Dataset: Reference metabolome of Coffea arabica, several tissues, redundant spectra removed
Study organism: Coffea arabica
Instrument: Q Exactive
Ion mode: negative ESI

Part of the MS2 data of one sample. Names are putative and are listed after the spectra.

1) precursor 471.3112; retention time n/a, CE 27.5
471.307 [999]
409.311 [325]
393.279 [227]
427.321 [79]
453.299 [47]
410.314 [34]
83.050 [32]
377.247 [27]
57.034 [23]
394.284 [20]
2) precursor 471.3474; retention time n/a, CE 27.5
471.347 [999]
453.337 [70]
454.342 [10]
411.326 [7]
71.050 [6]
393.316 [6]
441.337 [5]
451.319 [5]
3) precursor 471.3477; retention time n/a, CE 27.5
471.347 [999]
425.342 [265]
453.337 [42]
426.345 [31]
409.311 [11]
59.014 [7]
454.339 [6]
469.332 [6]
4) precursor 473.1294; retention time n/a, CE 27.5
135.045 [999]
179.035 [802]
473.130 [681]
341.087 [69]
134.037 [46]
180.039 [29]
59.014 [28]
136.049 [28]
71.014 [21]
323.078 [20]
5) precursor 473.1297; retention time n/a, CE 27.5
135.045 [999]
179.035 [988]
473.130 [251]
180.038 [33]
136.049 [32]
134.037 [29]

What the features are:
1 (471.3112): No confident match or formula.
2 (471.3474): The ion is C30H47O4-. Class: Prenol lipids.
Assigned peaks: 471.347 = C30H47O4- precursor; 453.337 = C30H45O3-; 441.337 = C29H45O3-; 411.326 = C28H43O2-; 393.316 = C28H41O-; 71.050 = C4H7O-
3 (471.3477): The ion is C30H47O4-. Class: Prenol lipids.
Assigned peaks: 471.347 = C30H47O4- precursor; 453.337 = C30H45O3-; 425.342 = C29H45O2-; 409.311 = C28H41O2-
4 (473.1294): C20H25O13-; most likely C20H26O13 as [M-H]-. No structure assigned. Class: Organooxygen compounds.
Assigned peaks: 473.130 = C20H25O13- precursor; 341.087 = C15H17O9-; 179.035 = C9H7O4-; 135.045 = C8H7O2-
5 (473.1297): C20H25O13-; most likely C20H26O13 as [M-H]-. No structure assigned. Class: Organooxygen compounds.
Assigned peaks: 473.130 = C20H25O13- precursor; 179.035 = C9H7O4-; 135.045 = C8H7O2-
